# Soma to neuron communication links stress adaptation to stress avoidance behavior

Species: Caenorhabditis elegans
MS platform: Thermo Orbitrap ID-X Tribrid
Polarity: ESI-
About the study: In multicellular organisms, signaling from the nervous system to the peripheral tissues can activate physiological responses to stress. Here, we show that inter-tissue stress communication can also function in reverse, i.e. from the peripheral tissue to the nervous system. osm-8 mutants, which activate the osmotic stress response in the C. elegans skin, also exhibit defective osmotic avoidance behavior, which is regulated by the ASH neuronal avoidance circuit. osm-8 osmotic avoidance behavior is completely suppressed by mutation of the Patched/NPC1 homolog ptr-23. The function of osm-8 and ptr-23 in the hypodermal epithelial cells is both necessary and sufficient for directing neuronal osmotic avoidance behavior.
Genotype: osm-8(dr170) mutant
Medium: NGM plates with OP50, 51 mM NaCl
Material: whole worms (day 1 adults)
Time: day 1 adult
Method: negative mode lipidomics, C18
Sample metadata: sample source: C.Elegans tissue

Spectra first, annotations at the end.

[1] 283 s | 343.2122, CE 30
59.0138 <100>(C2H3O2-)  83.0492 <43>  175.9694 <44>
[2] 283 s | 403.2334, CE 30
59.0137 <100>(C2H3O2-)  87.0094 <19>(C3H3O3-)  158.8305 <19>  224.1883 <20>
[3] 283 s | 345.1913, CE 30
57.0218 <11>  57.0347 <13>(C3H5O-)  59.0138 <100>(C2H3O2-)  87.0090 <28>(C3H3O3-)  97.0661 <19>(C6H9O-)
[4] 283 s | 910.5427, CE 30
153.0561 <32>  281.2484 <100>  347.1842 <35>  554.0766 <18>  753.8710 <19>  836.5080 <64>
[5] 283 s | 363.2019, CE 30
59.0138 <100>(C2H3O2-)  113.0607 <39>(C6H9O2-)  212.0694 <27>  242.0852 <30>
[6] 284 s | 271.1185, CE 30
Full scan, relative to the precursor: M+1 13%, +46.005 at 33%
59.0138 <66>(C2H3O2-)  73.0299 <23>(C3H5O2-)  161.8313 <23>  213.1500 <37>  271.1200 <100>(precursor)
[7] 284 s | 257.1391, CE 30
87.0091 <40>(C3H3O3-)  125.0986 <23>  153.0925 <51>(C9H13O2-)  257.1411 <100>(precursor)
[8] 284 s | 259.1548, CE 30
57.0346 <16>(C3H5O-)  59.0137 <87>(C2H3O2-)  87.0088 <100>(C3H3O3-)  99.0456 <23>(C5H7O2-)  259.1534 <31>(precursor)
[9] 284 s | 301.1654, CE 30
59.0140 <100>(C2H3O2-)  89.0361 <18>  89.9743 <18>  301.1661 <43>(precursor)
[10] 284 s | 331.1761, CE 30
59.0138 <100>(C2H3O2-)  108.9919 <9>  113.0611 <9>(C6H9O2-)  128.9939 <8>  140.8513 <8>  271.1187 <18>(C13H19O6- (loss of C3H8O))
[11] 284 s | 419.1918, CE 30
57.0346 <35>(C3H5O-)  59.0138 <100>(C2H3O2-)  61.9884 <25>  97.0656 <36>(C6H9O-)  113.0601 <28>(C6H9O2-)  247.9263 <23>
255.2329 <32>
[12] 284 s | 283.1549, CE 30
52.0315 <42>  57.0344 <51>(C3H5O-)  83.0502 <75>(C5H7O-)  201.0248 <62>  203.9425 <38>  283.1529 <100>(precursor)

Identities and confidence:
1 (343.2122): Ion formula C18H31O6-; adduct and structure open.
2 (403.2334): Ion formula C20H35O8-; adduct and structure open.
3 (345.1913): Ion formula C17H29O7-; adduct and structure open.
4 (910.5427): Unknown.
5 (363.2019): Ion formula C17H31O8-; adduct and structure open.
6 (271.1185): Ion formula C13H19O6-; adduct and structure open.
7 (257.1391): Ion formula C13H21O5-; adduct and structure open.
8 (259.1548): Ion formula C13H23O5-; adduct and structure open.
9 (301.1654): Ion formula C15H25O6-; adduct and structure open.
10 (331.1761): Ion formula C16H27O7-; adduct and structure open.
11 (419.1918): Ion formula C19H31O10-; adduct and structure open.
12 (283.1549): Ion formula C15H23O5-; adduct and structure open.
